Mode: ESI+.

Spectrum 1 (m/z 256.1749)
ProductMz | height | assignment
239.1487 | 515 | C10H23O6+ loss of NH3
177.1126 | 79 | C8H17O4+ loss of C2H9NO2
151.0966 | 49 | C6H15O4+
133.0858 | 597 | C6H13O3+
107.9847 | 37 | 
89.0598 | 999 | C4H9O2+
87.0443 | 56 | C4H7O2+
76.0446 | 45 | 
Result: C10H22O6, seen as [M+NH4]+; assigned to pentaethylene glycol, OCCOCCOCCOCCOCCO. tR 6.5 min.
Structure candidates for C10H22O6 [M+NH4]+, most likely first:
pentaethylene glycol, OCCOCCOCCOCCOCCO (0.91)
none of these (0.09)

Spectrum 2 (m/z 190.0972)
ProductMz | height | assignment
190.0969 | 999 | C10H12N3O+ precursor
150.0548 | 47 | 
149.0823 | 38 | 
149.0705 | 45 | C8H9N2O+ loss of C2H3N
148.0870 | 141 | C8H10N3+ loss of C2H2O
125.0709 | 382 | C6H9N2O+ loss of C4H3N
123.9722 | 101 | 
122.9642 | 58 | 
121.9724 | 54 | 
120.9646 | 43 | 
107.0603 | 386 | C6H7N2+ loss of C4H5NO
104.0081 | 58 | 
84.0445 | 176 | C4H6NO+
66.0342 | 93 | C4H4N+
Result: Ion C10H12N3O+, likely [M+H]+ of C10H11N3O; structure open. tR 6.8 min.
Structure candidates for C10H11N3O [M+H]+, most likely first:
Cc1cc(C)n2c(=O)cc(C)nc2n1 (in silico) (0.20)
none of these (0.80)

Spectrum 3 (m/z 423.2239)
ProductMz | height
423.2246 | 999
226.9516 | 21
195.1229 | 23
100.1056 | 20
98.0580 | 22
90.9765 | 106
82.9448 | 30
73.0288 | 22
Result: Unassigned. tR 7.1 min.

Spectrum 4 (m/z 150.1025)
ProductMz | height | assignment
150.1023 | 999 | C8H12N3+ precursor
134.0711 | 48 | C7H8N3+ loss of CH4
133.0760 | 175 | C8H9N2+ loss of NH3
126.0660 | 16 | 
123.0916 | 62 | C7H11N2+ loss of HCN
110.0840 | 198 | 
110.0600 | 76 | 
109.0761 | 313 | C6H9N2+ loss of C2H3N
108.0805 | 15 | C7H10N+ loss of CH2N2
89.0598 | 65 | 
83.0604 | 37 | C4H7N2+ loss of C4H5N
82.9449 | 30 | 
82.0650 | 14 | C5H8N+ loss of C3H4N2
68.0498 | 73 | C4H6N+ loss of C4H6N2
Result: Ion formula C8H12N3+; adduct and structure open. tR 7.1 min.

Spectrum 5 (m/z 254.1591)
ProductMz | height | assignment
219.1229 | 54 | C10H19O5+ loss of H2O + NH3
172.0875 | 26 | 
151.0959 | 45 | C6H15O4+
131.0703 | 121 | C6H11O3+
131.0341 | 24 | 
118.9711 | 24 | 
89.0599 | 32 | 
87.0441 | 999 | C4H7O2+
73.0287 | 54 | C3H5O2+
59.0493 | 25 | 
Result: Ion formula C10H24NO6+; adduct and structure open. tR 7.2 min.

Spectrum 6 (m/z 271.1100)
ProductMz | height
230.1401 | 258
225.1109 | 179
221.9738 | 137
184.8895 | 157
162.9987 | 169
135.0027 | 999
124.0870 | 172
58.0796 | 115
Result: No annotation. tR 7.3 min.

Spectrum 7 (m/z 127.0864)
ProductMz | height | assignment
127.0865 | 999 | C6H11N2O+ precursor
110.0600 | 114 | C6H8NO+ loss of NH3
99.0915 | 165 | C5H11N2+ loss of CO
86.0965 | 164 | 
86.0600 | 137 | C4H8NO+ loss of C2H3N
85.0761 | 645 | C4H9N2+ loss of C2H2O
85.0397 | 204 | C3H5N2O+ loss of C3H6
84.0809 | 62 | C5H10N+ loss of HNCO
82.0652 | 71 | C5H8N+ loss of CH3NO
69.0337 | 256 | C4H5O+ loss of C2H6N2
68.0498 | 246 | C4H6N+ loss of C2H5NO
60.0448 | 70 | C2H6NO+ loss of C4H5N
59.0608 | 814 | C2H7N2+ loss of C4H4O
58.0655 | 78 | C3H8N+ loss of C3H3NO
Result: Ion C6H11N2O+, likely [M+H]+ of C6H10N2O; structure open. tR 7.8 min.
Structure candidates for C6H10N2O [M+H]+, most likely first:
2,4-dimethyl-4,5-dihydro-1H-pyrimidin-6-one, CC1=NC(C)CC(=O)N1 (0.45)
2-methyl-1,4,5,6-tetrahydro-1,3-diazepin-7-one, CC1=NCCCC(=O)N1 (0.06)
none of these (0.49)

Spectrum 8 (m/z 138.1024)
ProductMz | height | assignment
138.1023 | 999 | C7H12N3+ precursor
121.0760 | 51 | C7H9N2+ loss of NH3
111.0919 | 14 | C6H11N2+ loss of HCN
111.0553 | 38 | 
110.0713 | 11 | C5H8N3+ loss of C2H4
98.0964 | 20 | C6H12N+ loss of CN2
98.0600 | 21 | 
97.0760 | 75 | C5H9N2+ loss of C2H3N
96.0807 | 28 | C6H10N+ loss of CH2N2
95.0601 | 15 | C5H7N2+ loss of C2H5N
94.0652 | 13 | C6H8N+ loss of CH4N2
80.0496 | 12 | C5H6N+ loss of C2H6N2
57.0452 | 21 | C2H5N2+ loss of C5H7N
56.0499 | 30 | C3H6N+ loss of C4H6N2
Result: Ion formula C7H12N3+; adduct and structure open. tR 7.8 min.

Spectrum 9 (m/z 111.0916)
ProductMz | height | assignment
111.0916 | 999 | C6H11N2+ precursor
97.0095 | 21 | 
93.0447 | 7 | 
89.0020 | 9 | 
88.0042 | 35 | 
83.0603 | 8 | C4H7N2+ loss of C2H4
70.0654 | 159 | C4H8N+ loss of C2H3N
69.0450 | 14 | C3H5N2+ loss of C3H6
59.0608 | 7 | C2H7N2+ loss of C4H4
Result: Ion formula C6H11N2+; adduct and structure open. tR 7.9 min.

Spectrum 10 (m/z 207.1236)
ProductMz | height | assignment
207.1243 | 320 | C10H15N4O+ precursor
190.0970 | 253 | C10H12N3O+ loss of NH3
166.0973 | 319 | C8H12N3O+ loss of C2H3N
165.1136 | 999 | C8H13N4+ loss of C2H2O
149.0712 | 179 | C8H9N2O+ loss of C2H6N2
148.0866 | 261 | C8H10N3+ loss of C2H5NO
124.0870 | 307 | C6H10N3+ loss of C4H5NO
115.9640 | 105 | 
107.0603 | 97 | C6H7N2+
83.0605 | 174 | C4H7N2+
81.0425 | 99 | 
80.9480 | 384 | 
73.0651 | 87 | C4H9O+
58.0656 | 83 | C3H8N+
Result: Ion formula C10H15N4O+; adduct and structure open. tR 7.9 min.

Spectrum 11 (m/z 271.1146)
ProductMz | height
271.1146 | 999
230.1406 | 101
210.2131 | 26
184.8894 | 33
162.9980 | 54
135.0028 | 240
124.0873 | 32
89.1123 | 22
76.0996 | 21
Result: No confident match or formula. tR 8.1 min.

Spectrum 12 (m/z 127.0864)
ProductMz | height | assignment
127.0866 | 999 | C6H11N2O+ precursor
110.0965 | 58 | 
110.0600 | 73 | C6H8NO+ loss of NH3
99.0916 | 130 | C5H11N2+ loss of CO
86.0965 | 102 | 
86.0601 | 138 | C4H8NO+ loss of C2H3N
85.0760 | 612 | C4H9N2+ loss of C2H2O
85.0397 | 151 | C3H5N2O+ loss of C3H6
84.0809 | 57 | C5H10N+ loss of HNCO
82.0652 | 87 | C5H8N+ loss of CH3NO
69.0338 | 232 | C4H5O+ loss of C2H6N2
68.0498 | 287 | C4H6N+ loss of C2H5NO
59.0608 | 845 | C2H7N2+ loss of C4H4O
58.0656 | 86 | C3H8N+ loss of C3H3NO
Result: Ion C6H11N2O+, likely [M+H]+ of C6H10N2O; structure open. tR 8.1 min.
Structure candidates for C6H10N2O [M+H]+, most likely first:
2,4-dimethyl-4,5-dihydro-1H-pyrimidin-6-one, CC1=NC(C)CC(=O)N1 (0.45)
2-methyl-1,4,5,6-tetrahydro-1,3-diazepin-7-one, CC1=NCCCC(=O)N1 (0.06)
none of these (0.49)

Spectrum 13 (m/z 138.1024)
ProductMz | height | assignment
138.1023 | 999 | C7H12N3+ precursor
121.0760 | 36 | C7H9N2+ loss of NH3
111.0915 | 12 | C6H11N2+ loss of HCN
111.0551 | 21 | 
110.0710 | 8 | C5H8N3+ loss of C2H4
98.0963 | 20 | C6H12N+ loss of CN2
98.0600 | 18 | 
97.0760 | 69 | C5H9N2+ loss of C2H3N
96.0805 | 22 | C6H10N+ loss of CH2N2
95.0602 | 8 | C5H7N2+ loss of C2H5N
94.0653 | 11 | C6H8N+ loss of CH4N2
80.0496 | 14 | C5H6N+ loss of C2H6N2
57.0451 | 19 | C2H5N2+ loss of C5H7N
56.0499 | 24 | C3H6N+ loss of C4H6N2
Result: Ion formula C7H12N3+; adduct and structure open. tR 8.1 min.

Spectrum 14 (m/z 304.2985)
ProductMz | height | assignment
304.2990 | 999 | C21H38N+ precursor
213.2402 | 20 | 
212.2371 | 303 | C14H30N+ loss of C7H8
162.0427 | 21 | 
101.0709 | 256 | 
91.0542 | 519 | C7H7+
80.9477 | 21 | 
60.0447 | 24 | 
59.0607 | 83 | 
58.0655 | 193 | C3H8N+
Result: [M]+ of C21H38N: Benzododecinium, CCCCCCCCCCCC[N+](C)(C)Cc1ccccc1, or an isomer much like it. Likely class: Benzene and substituted derivatives. tR 8.2 min.
Structure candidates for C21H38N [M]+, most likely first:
Benzododecinium, CCCCCCCCCCCC[N+](C)(C)Cc1ccccc1 (0.48)
none of these (0.52)

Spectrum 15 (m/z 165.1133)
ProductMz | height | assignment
165.1135 | 999 | C8H13N4+ precursor
149.0907 | 29 | 
149.0822 | 37 | 
148.0868 | 974 | C8H10N3+ loss of NH3
147.0915 | 74 | 
125.0820 | 201 | C5H9N4+ loss of C3H4
125.0710 | 67 | 
124.0868 | 563 | C6H10N3+ loss of C2H3N
123.0916 | 62 | C7H11N2+ loss of CH2N2
107.0603 | 441 | C6H7N2+ loss of C2H6N2
83.0604 | 614 | C4H7N2+ loss of C4H6N2
81.0423 | 34 | 
66.0341 | 43 | C4H4N+ loss of C4H9N3
59.0608 | 55 | C2H7N2+
Result: Ion formula C8H13N4+; adduct and structure open. tR 8.2 min.

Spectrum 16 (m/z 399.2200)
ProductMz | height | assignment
266.9115 | 40 | 
250.9395 | 47 | 
248.9019 | 47 | 
232.9294 | 136 | 
177.1122 | 49 | C8H17O4+
133.0861 | 562 | C6H13O3+
129.0549 | 61 | C6H9O3+
117.0549 | 42 | C5H9O3+
89.0598 | 844 | C4H9O2+
87.0442 | 46 | C4H7O2+
85.1014 | 40 | 
84.9599 | 45 | 
73.0287 | 999 | C3H5O2+
71.0862 | 95 | C5H11+
Result: Ion C17H35O10+, likely [M+H]+ of C17H34O10; structure open. tR 8.4 min.
Structure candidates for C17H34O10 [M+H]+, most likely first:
O=COCCOCCOCCOCCOCCOCCOCCOCCO (in silico) (0.17)
O=C(O)CCOCCOCCOCCOCCOCCOCCOCCO (0.15)
none of these (0.68)

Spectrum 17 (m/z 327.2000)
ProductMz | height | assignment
327.2014 | 44 | C14H31O8+ precursor
303.9218 | 32 | 
283.1751 | 129 | C12H27O7+ loss of C2H4O
280.8883 | 38 | 
262.8773 | 58 | 
224.8987 | 34 | 
177.1121 | 101 | C8H17O4+
133.0859 | 528 | C6H13O3+
89.0597 | 999 | C4H9O2+
87.0442 | 100 | C4H7O2+
73.0286 | 210 | C3H5O2+
Result: [M+H]+ of C14H30O8: heptaethylene glycol, OCCOCCOCCOCCOCCOCCOCCO, or an isomer much like it. tR 8.5 min.
Structure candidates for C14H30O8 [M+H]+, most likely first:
heptaethylene glycol, OCCOCCOCCOCCOCCOCCOCCO (0.49)
none of these (0.51)

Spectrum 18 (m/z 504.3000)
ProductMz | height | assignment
344.9222 | 87 | 
267.1807 | 118 | C12H27O6+
242.2804 | 71 | 
224.1546 | 73 | 
212.0192 | 67 | C8H6NO6+
177.1119 | 128 | C8H17O4+
133.0859 | 738 | C6H13O3+
89.0598 | 999 | C4H9O2+
87.0440 | 86 | C4H7O2+
73.0288 | 748 | C3H5O2+
Result: Ion C21H46NO12+, likely [M+NH4]+ of C21H42O12; structure open. Likely class: Carboxylic acids and derivatives. tR 8.8 min.

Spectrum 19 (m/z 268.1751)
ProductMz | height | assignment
251.8482 | 98 | 
244.8863 | 144 | 
239.1493 | 37 | 
234.9015 | 50 | 
216.8912 | 54 | 
195.1225 | 155 | C8H19O5+ loss of C3H7NO
177.1122 | 46 | C8H17O4+ loss of C3H9NO2
133.0860 | 306 | C6H13O3+
90.0633 | 34 | 
89.0598 | 670 | C4H9O2+
87.0443 | 43 | C4H7O2+
84.9599 | 30 | 
74.0322 | 32 | 
73.0287 | 999 | C3H5O2+
Result: Ion C11H26NO6+, likely [M+NH4]+ of C11H22O6; structure open. tR 9.0 min.
Structure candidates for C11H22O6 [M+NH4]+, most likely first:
CCOCCOCCOCCOCCOC=O (in silico) (0.10)
3-[2-[2-[2-(2-hydroxyethoxy)ethoxy]ethoxy]ethoxy]propanal, O=CCCOCCOCCOCCOCCO (0.09)
2-[2-[2-[2-(oxiran-2-ylmethoxy)ethoxy]ethoxy]ethoxy]ethanol, OCCOCCOCCOCCOCC1CO1 (0.04)
none of these (0.77)

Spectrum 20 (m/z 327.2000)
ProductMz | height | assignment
327.2015 | 41 | C14H31O8+ precursor
283.1742 | 121 | C12H27O7+ loss of C2H4O
177.1125 | 118 | C8H17O4+
133.0860 | 490 | C6H13O3+
107.0703 | 32 | 
89.0598 | 999 | C4H9O2+
87.0443 | 81 | C4H7O2+
73.0287 | 129 | C3H5O2+
Result: [M+H]+ of C14H30O8: heptaethylene glycol, OCCOCCOCCOCCOCCOCCOCCO, or an isomer much like it. tR 9.0 min.
Structure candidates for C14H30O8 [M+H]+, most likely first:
heptaethylene glycol, OCCOCCOCCOCCOCCOCCOCCO (0.50)
none of these (0.50)

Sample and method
Source given for the study: environmental samples
Instrument: Q Exactive
Preparation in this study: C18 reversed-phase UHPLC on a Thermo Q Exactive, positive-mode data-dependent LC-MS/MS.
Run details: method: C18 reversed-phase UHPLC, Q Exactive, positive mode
Project: EMP 500 Metabolomics
Tags: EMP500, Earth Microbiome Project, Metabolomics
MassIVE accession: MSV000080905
